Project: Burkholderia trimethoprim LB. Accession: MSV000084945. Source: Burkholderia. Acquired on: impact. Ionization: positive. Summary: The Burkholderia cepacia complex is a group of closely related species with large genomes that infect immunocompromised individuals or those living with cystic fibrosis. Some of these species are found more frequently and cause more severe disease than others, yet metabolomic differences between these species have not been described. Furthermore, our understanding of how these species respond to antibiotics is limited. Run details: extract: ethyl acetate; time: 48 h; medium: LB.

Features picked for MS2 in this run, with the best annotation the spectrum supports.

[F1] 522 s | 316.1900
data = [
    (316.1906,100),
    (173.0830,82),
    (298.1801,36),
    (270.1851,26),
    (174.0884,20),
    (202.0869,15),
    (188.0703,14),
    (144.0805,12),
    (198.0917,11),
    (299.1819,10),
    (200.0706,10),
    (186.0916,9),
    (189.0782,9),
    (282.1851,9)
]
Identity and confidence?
Ion C19H26NO3+, likely [M+H]+ of C19H25NO3; structure open. Likely class: Quinolines and derivatives.
Peak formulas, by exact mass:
- 316.1906 = precursor
- 298.1801 = C19H24NO2+ (H2O lost)
- 270.1851 = C18H24NO+ (CH2O2 lost)
- 202.0869 = C12H12NO2+
- 200.0706 = C12H10NO2+
- 198.0917 = C13H12NO+
- 189.0782 = C11H11NO2+•
- 188.0703 = C11H10NO2+
- 186.0916 = C12H12NO+
- 173.0830 = C11H11NO+•
- 144.0805 = C10H10N+

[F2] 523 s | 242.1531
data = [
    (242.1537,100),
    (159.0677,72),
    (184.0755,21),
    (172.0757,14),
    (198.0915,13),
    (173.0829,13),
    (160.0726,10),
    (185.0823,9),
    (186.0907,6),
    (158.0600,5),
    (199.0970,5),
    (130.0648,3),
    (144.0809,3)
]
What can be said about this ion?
[M+H]+ of 2-(hept-2-en-1-yl)quinolin-4(1H)-one (C16H19NO); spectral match. CCCCC=CCc1cc(=O)c2ccccc2[nH]1. Belongs to Quinolines and derivatives.
Peak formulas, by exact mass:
- 242.1537 = precursor
- 198.0915 = C13H12NO+ (C3H8 lost)
- 186.0907 = C12H12NO+ (C4H8 lost)
- 185.0823 = C12H11NO+•
- 184.0755 = C12H10NO+ (C4H10 lost)
- 173.0829 = C11H11NO+•
- 172.0757 = C11H10NO+ (C5H10 lost)
- 159.0677 = C10H9NO+•
- 158.0600 = C10H8NO+ (C6H12 lost)
- 144.0809 = C10H10N+ (C6H10O lost)
- 130.0648 = C9H8N+

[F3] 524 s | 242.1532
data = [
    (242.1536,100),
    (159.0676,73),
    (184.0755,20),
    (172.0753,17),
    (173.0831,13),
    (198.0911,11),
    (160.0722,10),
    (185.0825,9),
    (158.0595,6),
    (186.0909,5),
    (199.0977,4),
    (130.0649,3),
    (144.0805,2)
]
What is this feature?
Neutral formula C16H19NO ([M+H]+); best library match 2-(hept-2-en-1-yl)quinolin-4(1H)-one, SMILES CCCCC=CCc1cc(=O)c2ccccc2[nH]1. Belongs to Quinolines and derivatives.
Peak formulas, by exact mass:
- 242.1536 = precursor
- 198.0911 = C13H12NO+ (C3H8 lost)
- 186.0909 = C12H12NO+ (C4H8 lost)
- 185.0825 = C12H11NO+•
- 184.0755 = C12H10NO+ (C4H10 lost)
- 173.0831 = C11H11NO+•
- 172.0753 = C11H10NO+ (C5H10 lost)
- 159.0676 = C10H9NO+•
- 158.0595 = C10H8NO+ (C6H12 lost)
- 144.0805 = C10H10N+ (C6H10O lost)
- 130.0649 = C9H8N+

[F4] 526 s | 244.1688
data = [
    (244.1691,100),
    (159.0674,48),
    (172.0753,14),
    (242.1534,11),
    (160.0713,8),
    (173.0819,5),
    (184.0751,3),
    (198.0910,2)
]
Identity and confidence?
C16H21NO, seen as [M+H]+; assigned to HHQ, CCCCCCCc1cc(=O)c2ccccc2[nH]1. Likely class: Quinolines and derivatives.
Ranked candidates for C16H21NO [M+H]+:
- HHQ, CCCCCCCc1cc(=O)c2ccccc2[nH]1 (98%)
- something else (2%)
Peak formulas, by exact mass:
- 244.1691 = precursor
- 172.0753 = C11H10NO+ (C5H12 lost)
- 159.0674 = C10H9NO+•

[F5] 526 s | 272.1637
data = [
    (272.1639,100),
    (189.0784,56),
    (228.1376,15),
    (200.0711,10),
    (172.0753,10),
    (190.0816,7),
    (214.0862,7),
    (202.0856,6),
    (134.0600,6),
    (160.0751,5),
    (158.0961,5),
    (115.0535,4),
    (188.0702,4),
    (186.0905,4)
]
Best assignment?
Ion C17H22NO2+, likely [M+H]+ of C17H21NO2; structure open. Likely class: Quinolines and derivatives.
Peak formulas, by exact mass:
- 272.1639 = precursor
- 228.1376 = C15H18NO+ (C2H4O lost)
- 214.0862 = C13H12NO2+ (C4H10 lost)
- 202.0856 = C12H12NO2+ (C5H10 lost)
- 200.0711 = C12H10NO2+ (C5H12 lost)
- 189.0784 = C11H11NO2+•
- 188.0702 = C11H10NO2+ (C6H12 lost)
- 186.0905 = C12H12NO+ (C5H10O lost)
- 172.0753 = C11H10NO+
- 160.0751 = C10H10NO+
- 158.0961 = C11H12N+
- 134.0600 = C8H8NO+
- 115.0535 = C9H7+

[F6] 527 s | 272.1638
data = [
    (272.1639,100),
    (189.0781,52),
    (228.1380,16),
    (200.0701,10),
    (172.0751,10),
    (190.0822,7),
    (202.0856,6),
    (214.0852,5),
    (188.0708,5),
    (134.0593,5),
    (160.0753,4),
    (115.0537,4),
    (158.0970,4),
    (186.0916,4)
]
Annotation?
Ion C17H22NO2+, likely [M+H]+ of C17H21NO2; structure open. Likely class: Quinolines and derivatives.
Peak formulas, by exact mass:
- 272.1639 = precursor
- 228.1380 = C15H18NO+ (C2H4O lost)
- 214.0852 = C13H12NO2+ (C4H10 lost)
- 202.0856 = C12H12NO2+ (C5H10 lost)
- 200.0701 = C12H10NO2+ (C5H12 lost)
- 189.0781 = C11H11NO2+•
- 188.0708 = C11H10NO2+ (C6H12 lost)
- 186.0916 = C12H12NO+ (C5H10O lost)
- 172.0751 = C11H10NO+
- 160.0753 = C10H10NO+
- 158.0970 = C11H12N+
- 134.0593 = C8H8NO+
- 115.0537 = C9H7+

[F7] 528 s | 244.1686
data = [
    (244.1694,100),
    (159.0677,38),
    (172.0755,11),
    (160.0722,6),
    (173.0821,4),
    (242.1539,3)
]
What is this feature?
C16H21NO, seen as [M+H]+; assigned to HHQ, CCCCCCCc1cc(=O)c2ccccc2[nH]1. Likely class: Quinolines and derivatives.
Ranked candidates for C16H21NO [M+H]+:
- HHQ, CCCCCCCc1cc(=O)c2ccccc2[nH]1 (100%)
- something else (0%)
Peak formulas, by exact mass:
- 244.1694 = precursor
- 172.0755 = C11H10NO+ (C5H12 lost)
- 159.0677 = C10H9NO+•

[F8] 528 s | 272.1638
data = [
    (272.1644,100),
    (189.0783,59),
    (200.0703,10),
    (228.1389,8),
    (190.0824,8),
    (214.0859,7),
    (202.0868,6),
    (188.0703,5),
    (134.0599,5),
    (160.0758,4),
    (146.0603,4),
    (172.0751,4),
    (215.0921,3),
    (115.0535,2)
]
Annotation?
Ion C17H22NO2+, likely [M+H]+ of C17H21NO2; structure open. Likely class: Quinolines and derivatives.
Peak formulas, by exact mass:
- 272.1644 = precursor
- 228.1389 = C15H18NO+ (C2H4O lost)
- 214.0859 = C13H12NO2+ (C4H10 lost)
- 202.0868 = C12H12NO2+ (C5H10 lost)
- 200.0703 = C12H10NO2+ (C5H12 lost)
- 189.0783 = C11H11NO2+•
- 188.0703 = C11H10NO2+ (C6H12 lost)
- 172.0751 = C11H10NO+
- 160.0758 = C10H10NO+
- 146.0603 = C9H8NO+
- 134.0599 = C8H8NO+
- 115.0535 = C9H7+

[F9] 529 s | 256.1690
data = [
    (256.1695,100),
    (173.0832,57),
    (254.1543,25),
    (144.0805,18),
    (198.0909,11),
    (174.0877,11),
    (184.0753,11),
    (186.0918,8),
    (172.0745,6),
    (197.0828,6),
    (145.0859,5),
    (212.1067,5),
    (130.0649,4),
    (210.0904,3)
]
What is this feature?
The ion is C17H22NO+. Likely class: Quinolines and derivatives.
Peak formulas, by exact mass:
- 256.1695 = precursor
- 212.1067 = C14H14NO+ (C3H8 lost)
- 198.0909 = C13H12NO+ (C4H10 lost)
- 186.0918 = C12H12NO+ (C5H10 lost)
- 184.0753 = C12H10NO+ (C5H12 lost)
- 173.0832 = C11H11NO+•
- 144.0805 = C10H10N+
- 130.0649 = C9H8N+

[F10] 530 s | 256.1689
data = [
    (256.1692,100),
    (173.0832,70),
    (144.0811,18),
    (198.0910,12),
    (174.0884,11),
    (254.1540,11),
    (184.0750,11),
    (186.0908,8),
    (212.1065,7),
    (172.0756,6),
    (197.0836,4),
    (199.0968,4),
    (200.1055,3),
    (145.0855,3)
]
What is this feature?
The ion is C17H22NO+. Likely class: Quinolines and derivatives.
Peak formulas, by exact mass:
- 256.1692 = precursor
- 212.1065 = C14H14NO+ (C3H8 lost)
- 198.0910 = C13H12NO+ (C4H10 lost)
- 186.0908 = C12H12NO+ (C5H10 lost)
- 184.0750 = C12H10NO+ (C5H12 lost)
- 173.0832 = C11H11NO+•
- 172.0756 = C11H10NO+ (C6H12 lost)
- 144.0811 = C10H10N+

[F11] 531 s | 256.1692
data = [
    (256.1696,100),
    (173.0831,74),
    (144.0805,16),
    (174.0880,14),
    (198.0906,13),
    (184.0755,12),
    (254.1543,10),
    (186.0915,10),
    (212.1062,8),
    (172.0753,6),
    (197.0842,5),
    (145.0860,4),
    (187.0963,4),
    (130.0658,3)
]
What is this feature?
The ion is C17H22NO+. Likely class: Quinolines and derivatives.
Peak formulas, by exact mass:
- 256.1696 = precursor
- 212.1062 = C14H14NO+ (C3H8 lost)
- 198.0906 = C13H12NO+ (C4H10 lost)
- 186.0915 = C12H12NO+ (C5H10 lost)
- 184.0755 = C12H10NO+ (C5H12 lost)
- 173.0831 = C11H11NO+•
- 172.0753 = C11H10NO+ (C6H12 lost)
- 144.0805 = C10H10N+
- 130.0658 = C9H8N+

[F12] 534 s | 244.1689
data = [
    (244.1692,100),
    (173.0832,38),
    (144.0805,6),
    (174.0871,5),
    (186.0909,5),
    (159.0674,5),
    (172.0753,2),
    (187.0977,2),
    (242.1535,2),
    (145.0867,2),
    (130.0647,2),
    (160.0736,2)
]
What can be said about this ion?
Ion C16H22NO+, likely [M+H]+ of C16H21NO; structure open. Likely class: Quinolines and derivatives.
Ranked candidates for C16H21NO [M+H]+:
- 2-hexyl-1-methylquinolin-4-one, CCCCCCc1cc(=O)c2ccccc2n1C (17%)
- 3-hexyl-2-methyl-1H-quinolin-4-one, CCCCCCc1c(C)[nH]c2ccccc2c1=O (6%)
- 2-hexyl-3-methyl-1H-quinolin-4-one, CCCCCCc1[nH]c2ccccc2c(=O)c1C (in silico) (6%)
- something else (71%)
Peak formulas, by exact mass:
- 244.1692 = precursor
- 186.0909 = C12H12NO+ (C4H10 lost)
- 173.0832 = C11H11NO+•
- 172.0753 = C11H10NO+ (C5H12 lost)
- 159.0674 = C10H9NO+•
- 144.0805 = C10H10N+
- 130.0647 = C9H8N+

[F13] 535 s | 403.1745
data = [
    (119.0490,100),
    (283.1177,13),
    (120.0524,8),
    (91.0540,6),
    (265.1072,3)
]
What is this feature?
Ion C22H27O7+, likely [M+H]+ of C22H26O7; structure open. Likely class: Benzene and substituted derivatives.
Peak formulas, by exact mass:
- 283.1177 = C14H19O6+
- 119.0490 = C8H7O+
- 91.0540 = C7H7+

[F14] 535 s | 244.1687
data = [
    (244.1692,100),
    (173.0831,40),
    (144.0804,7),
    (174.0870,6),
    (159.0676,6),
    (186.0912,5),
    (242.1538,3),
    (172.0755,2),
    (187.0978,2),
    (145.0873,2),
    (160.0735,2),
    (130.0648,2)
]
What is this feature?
Ion C16H22NO+, likely [M+H]+ of C16H21NO; structure open. Likely class: Quinolines and derivatives.
Ranked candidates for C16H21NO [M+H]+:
- 2-hexyl-1-methylquinolin-4-one, CCCCCCc1cc(=O)c2ccccc2n1C (17%)
- 3-hexyl-2-methyl-1H-quinolin-4-one, CCCCCCc1c(C)[nH]c2ccccc2c1=O (6%)
- 2-hexyl-3-methyl-1H-quinolin-4-one, CCCCCCc1[nH]c2ccccc2c(=O)c1C (in silico) (6%)
- something else (71%)
Peak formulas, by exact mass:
- 244.1692 = precursor
- 186.0912 = C12H12NO+ (C4H10 lost)
- 173.0831 = C11H11NO+•
- 172.0755 = C11H10NO+ (C5H12 lost)
- 159.0676 = C10H9NO+•
- 144.0804 = C10H10N+
- 130.0648 = C9H8N+

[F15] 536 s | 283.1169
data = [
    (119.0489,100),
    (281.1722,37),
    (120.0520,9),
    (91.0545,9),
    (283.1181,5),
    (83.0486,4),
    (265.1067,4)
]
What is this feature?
Unassigned.

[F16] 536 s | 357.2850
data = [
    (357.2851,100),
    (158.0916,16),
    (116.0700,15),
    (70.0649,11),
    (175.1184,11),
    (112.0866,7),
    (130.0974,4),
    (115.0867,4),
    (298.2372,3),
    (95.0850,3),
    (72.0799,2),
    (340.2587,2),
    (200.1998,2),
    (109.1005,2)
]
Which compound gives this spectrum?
C18H36N4O3, seen as [M+H]+. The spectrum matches Arg-C12:0, CCCCCCCCCCCC(=O)NC(CCCN=C(N)N)C(=O)O (MSI level 2). Chain isomers are possible. Belongs to Organic acids and derivatives / Carboxylic acids and derivatives.
Peak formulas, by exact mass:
- 357.2851 = precursor
- 340.2587 = C18H34N3O3+ (NH3 lost)
- 298.2372 = C17H32NO3+ (CH5N3 lost)
- 175.1184 = C6H15N4O2+
- 158.0916 = C6H12N3O2+
- 130.0974 = C5H12N3O+
- 116.0700 = C5H10NO2+
- 115.0867 = C5H11N2O+
- 112.0866 = C5H10N3+
- 109.1005 = C8H13+
- 95.0850 = C7H11+
- 72.0799 = C4H10N+
- 70.0649 = C4H8N+

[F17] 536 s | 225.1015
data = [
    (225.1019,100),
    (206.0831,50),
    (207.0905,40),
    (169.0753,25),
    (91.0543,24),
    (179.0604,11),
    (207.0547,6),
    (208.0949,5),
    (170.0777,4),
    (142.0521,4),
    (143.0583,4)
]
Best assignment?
The ion is C14H13N2O+.
Peak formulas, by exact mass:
- 225.1019 = precursor
- 207.0905 = C14H11N2+ (H2O lost)
- 206.0831 = C14H10N2+•
- 179.0604 = C12H7N2+ (C2H6O lost)
- 169.0753 = C11H9N2+ (C3H4O lost)
- 91.0543 = C7H7+

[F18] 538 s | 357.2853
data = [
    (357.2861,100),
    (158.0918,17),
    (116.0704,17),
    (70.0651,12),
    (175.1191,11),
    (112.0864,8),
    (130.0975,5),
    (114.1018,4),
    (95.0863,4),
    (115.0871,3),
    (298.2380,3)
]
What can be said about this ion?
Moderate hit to Arg-C12:0, CCCCCCCCCCCC(=O)NC(CCCN=C(N)N)C(=O)O; C18H36N4O3 as [M+H]+. The formula is firmer than the structure. Branching and double-bond position are not determined by this spectrum. Class: Organic acids and derivatives > Carboxylic acids and derivatives.
Peak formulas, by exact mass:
- 357.2861 = precursor
- 298.2380 = C17H32NO3+ (CH5N3 lost)
- 175.1191 = C6H15N4O2+
- 158.0918 = C6H12N3O2+
- 130.0975 = C5H12N3O+
- 116.0704 = C5H10NO2+
- 115.0871 = C5H11N2O+
- 114.1018 = C5H12N3+
- 112.0864 = C5H10N3+
- 95.0863 = C7H11+
- 70.0651 = C4H8N+

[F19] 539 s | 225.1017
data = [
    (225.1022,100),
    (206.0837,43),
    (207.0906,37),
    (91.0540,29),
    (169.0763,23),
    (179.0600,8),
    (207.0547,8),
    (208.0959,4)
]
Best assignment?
The ion is C14H13N2O+.
Peak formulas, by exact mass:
- 225.1022 = precursor
- 207.0906 = C14H11N2+ (H2O lost)
- 206.0837 = C14H10N2+•
- 179.0600 = C12H7N2+ (C2H6O lost)
- 169.0763 = C11H9N2+ (C3H4O lost)
- 91.0540 = C7H7+

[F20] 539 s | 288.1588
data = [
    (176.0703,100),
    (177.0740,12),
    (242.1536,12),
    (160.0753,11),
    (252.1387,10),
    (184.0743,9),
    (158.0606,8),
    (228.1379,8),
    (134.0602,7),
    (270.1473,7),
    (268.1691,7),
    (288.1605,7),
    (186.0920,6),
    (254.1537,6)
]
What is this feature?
Ion C17H22NO3+, likely [M+H]+ of C17H21NO3; structure open.
Peak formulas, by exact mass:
- 288.1605 = precursor
- 270.1473 = C17H20NO2+ (H2O lost)
- 252.1387 = C17H18NO+ (2 H2O lost)
- 242.1536 = C16H20NO+ (CH2O2 lost)
- 228.1379 = C15H18NO+ (C2H4O2 lost)
- 186.0920 = C12H12NO+
- 176.0703 = C10H10NO2+
- 160.0753 = C10H10NO+
- 158.0606 = C10H8NO+
- 134.0602 = C8H8NO+

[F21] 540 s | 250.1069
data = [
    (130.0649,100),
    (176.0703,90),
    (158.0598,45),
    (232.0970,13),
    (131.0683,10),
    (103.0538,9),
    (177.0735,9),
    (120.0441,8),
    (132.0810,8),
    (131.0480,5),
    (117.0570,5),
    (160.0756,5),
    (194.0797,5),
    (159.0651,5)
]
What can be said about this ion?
Ion C13H16NO4+, likely [M+H]+ of C13H15NO4; structure open.
Peak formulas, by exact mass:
- 232.0970 = C13H14NO3+ (H2O lost)
- 176.0703 = C10H10NO2+ (C3H6O2 lost)
- 160.0756 = C10H10NO+ (C3H6O3 lost)
- 158.0598 = C10H8NO+ (C3H8O3 lost)
- 132.0810 = C9H10N+
- 130.0649 = C9H8N+
- 120.0441 = C7H6NO+
- 103.0538 = C8H7+

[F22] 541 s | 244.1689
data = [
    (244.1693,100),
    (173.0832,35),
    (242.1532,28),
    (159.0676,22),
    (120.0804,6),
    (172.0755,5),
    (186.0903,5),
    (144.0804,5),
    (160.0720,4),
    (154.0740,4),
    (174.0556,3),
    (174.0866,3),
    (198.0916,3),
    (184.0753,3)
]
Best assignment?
Ion C16H22NO+, likely [M+H]+ of C16H21NO; structure open. Likely class: Quinolines and derivatives.
Ranked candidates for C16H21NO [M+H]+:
- 2-hexyl-1-methylquinolin-4-one, CCCCCCc1cc(=O)c2ccccc2n1C (24%)
- 3-hexyl-2-methyl-1H-quinolin-4-one, CCCCCCc1c(C)[nH]c2ccccc2c1=O (9%)
- HHQ, CCCCCCCc1cc(=O)c2ccccc2[nH]1 (7%)
- something else (60%)
Peak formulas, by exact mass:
- 244.1693 = precursor
- 186.0903 = C12H12NO+ (C4H10 lost)
- 173.0832 = C11H11NO+•
- 172.0755 = C11H10NO+ (C5H12 lost)
- 159.0676 = C10H9NO+•
- 144.0804 = C10H10N+
- 120.0804 = C8H10N+

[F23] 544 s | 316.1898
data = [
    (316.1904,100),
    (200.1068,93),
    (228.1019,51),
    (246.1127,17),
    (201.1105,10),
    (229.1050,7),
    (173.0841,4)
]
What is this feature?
The ion is C19H26NO3+.
Peak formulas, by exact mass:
- 316.1904 = precursor
- 246.1127 = C14H16NO3+ (C5H10 lost)
- 228.1019 = C14H14NO2+ (C5H12O lost)
- 200.1068 = C13H14NO+

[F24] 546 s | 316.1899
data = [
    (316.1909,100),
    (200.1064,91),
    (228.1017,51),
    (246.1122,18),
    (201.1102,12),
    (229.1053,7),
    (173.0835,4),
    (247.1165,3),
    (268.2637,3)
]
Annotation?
The ion is C19H26NO3+.
Peak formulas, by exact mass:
- 316.1909 = precursor
- 246.1122 = C14H16NO3+ (C5H10 lost)
- 228.1017 = C14H14NO2+ (C5H12O lost)
- 200.1064 = C13H14NO+

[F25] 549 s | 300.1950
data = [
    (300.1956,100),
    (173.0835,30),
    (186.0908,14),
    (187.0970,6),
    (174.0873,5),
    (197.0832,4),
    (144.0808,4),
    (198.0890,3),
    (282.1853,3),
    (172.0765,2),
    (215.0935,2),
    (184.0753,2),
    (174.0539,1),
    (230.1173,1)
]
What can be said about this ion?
Ion C19H26NO2+, likely [M+H]+ of C19H25NO2; structure open. Likely class: Quinolines and derivatives.
Ranked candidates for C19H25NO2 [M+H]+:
- 1-hydroxy-3-methyl-2-[(E)-non-2-enyl]quinolin-4-one, CCCCCCC=CCc1c(C)c(=O)c2ccccc2n1O (30%)
- 2-[(E)-1-hydroxynon-2-enyl]-3-methyl-1H-quinolin-4-one, CCCCCCC=CC(O)c1[nH]c2ccccc2c(=O)c1C (5%)
- CCCCCCC(=O)CCc1[nH]c2ccccc2c(=O)c1C (in silico) (3%)
- something else (62%)
Peak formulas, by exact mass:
- 300.1956 = precursor
- 282.1853 = C19H24NO+ (H2O lost)
- 230.1173 = C14H16NO2+ (C5H10 lost)
- 197.0832 = C13H11NO+•
- 186.0908 = C12H12NO+
- 184.0753 = C12H10NO+
- 174.0539 = C10H8NO2+
- 173.0835 = C11H11NO+•
- 172.0765 = C11H10NO+
- 144.0808 = C10H10N+

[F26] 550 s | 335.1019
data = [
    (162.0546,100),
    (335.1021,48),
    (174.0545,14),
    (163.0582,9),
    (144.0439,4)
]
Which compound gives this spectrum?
Ion C19H15N2O4+, likely [M+H]+ of C19H14N2O4; structure open.
Ranked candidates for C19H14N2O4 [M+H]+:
- O=c1[nH]c2ccccc2c(O)c1Cc1c(O)c2ccccc2[nH]c1=O (37%)
- something else (63%)
Peak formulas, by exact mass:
- 335.1021 = precursor
- 174.0545 = C10H8NO2+
- 162.0546 = C9H8NO2+
- 144.0439 = C9H6NO+

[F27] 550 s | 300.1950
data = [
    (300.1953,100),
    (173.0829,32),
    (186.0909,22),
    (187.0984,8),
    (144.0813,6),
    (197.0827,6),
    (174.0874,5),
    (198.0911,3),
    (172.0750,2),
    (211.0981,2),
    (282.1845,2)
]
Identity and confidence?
Ion C19H26NO2+, likely [M+H]+ of C19H25NO2; structure open. Likely class: Quinolines and derivatives.
Ranked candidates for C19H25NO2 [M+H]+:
- 1-hydroxy-3-methyl-2-[(E)-non-2-enyl]quinolin-4-one, CCCCCCC=CCc1c(C)c(=O)c2ccccc2n1O (30%)
- 2-[(E)-1-hydroxynon-2-enyl]-3-methyl-1H-quinolin-4-one, CCCCCCC=CC(O)c1[nH]c2ccccc2c(=O)c1C (5%)
- CCCCCCC(=O)CCc1[nH]c2ccccc2c(=O)c1C (in silico) (3%)
- something else (62%)
Peak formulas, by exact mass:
- 300.1953 = precursor
- 282.1845 = C19H24NO+ (H2O lost)
- 198.0911 = C13H12NO+
- 197.0827 = C13H11NO+•
- 187.0984 = C12H13NO+•
- 186.0909 = C12H12NO+
- 173.0829 = C11H11NO+•
- 172.0750 = C11H10NO+
- 144.0813 = C10H10N+

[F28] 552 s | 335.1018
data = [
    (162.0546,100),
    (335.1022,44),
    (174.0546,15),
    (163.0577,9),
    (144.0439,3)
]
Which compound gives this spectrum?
Ion C19H15N2O4+, likely [M+H]+ of C19H14N2O4; structure open.
Ranked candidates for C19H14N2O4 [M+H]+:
- O=c1[nH]c2ccccc2c(O)c1Cc1c(O)c2ccccc2[nH]c1=O (37%)
- something else (63%)
Peak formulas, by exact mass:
- 335.1022 = precursor
- 174.0546 = C10H8NO2+
- 162.0546 = C9H8NO2+

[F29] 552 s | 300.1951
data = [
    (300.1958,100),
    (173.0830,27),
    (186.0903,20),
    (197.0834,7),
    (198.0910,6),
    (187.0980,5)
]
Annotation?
Ion C19H26NO2+, likely [M+H]+ of C19H25NO2; structure open. Likely class: Quinolines and derivatives.
Ranked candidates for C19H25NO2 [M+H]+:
- 1-hydroxy-3-methyl-2-[(E)-non-2-enyl]quinolin-4-one, CCCCCCC=CCc1c(C)c(=O)c2ccccc2n1O (30%)
- 2-[(E)-1-hydroxynon-2-enyl]-3-methyl-1H-quinolin-4-one, CCCCCCC=CC(O)c1[nH]c2ccccc2c(=O)c1C (5%)
- CCCCCCC(=O)CCc1[nH]c2ccccc2c(=O)c1C (in silico) (3%)
- something else (62%)
Peak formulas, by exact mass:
- 300.1958 = precursor
- 198.0910 = C13H12NO+
- 197.0834 = C13H11NO+•
- 187.0980 = C12H13NO+•
- 186.0903 = C12H12NO+
- 173.0830 = C11H11NO+•

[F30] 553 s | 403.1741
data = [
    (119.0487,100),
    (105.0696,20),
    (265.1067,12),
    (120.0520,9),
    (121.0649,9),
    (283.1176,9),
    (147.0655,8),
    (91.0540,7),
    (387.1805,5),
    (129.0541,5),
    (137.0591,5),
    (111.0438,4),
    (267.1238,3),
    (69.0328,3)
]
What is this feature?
Ion C22H27O7+, likely [M+H]+ of C22H26O7; structure open. Likely class: Benzene and substituted derivatives.
Ranked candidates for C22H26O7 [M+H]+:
- Cc1ccc(C2OC3COC(c4ccc(CO)cc4)OC3C(C(O)CO)O2)cc1 (in silico) (6%)
- Cc1ccc(C2OCC3OC(c4ccc(CO)cc4)OC(C(O)CO)C3O2)cc1 (in silico) (4%)
- Cc1ccc(C(=O)OCC(O)C(O)C(O)C2COC(c3ccc(C)cc3)O2)cc1 (in silico) (4%)
- something else (86%)
Peak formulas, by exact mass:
- 283.1176 = C14H19O6+
- 265.1067 = C14H17O5+
- 147.0655 = C6H11O4+
- 137.0591 = C8H9O2+
- 129.0541 = C6H9O3+
- 121.0649 = C8H9O+
- 119.0487 = C8H7O+
- 111.0438 = C6H7O2+
- 105.0696 = C8H9+
- 91.0540 = C7H7+
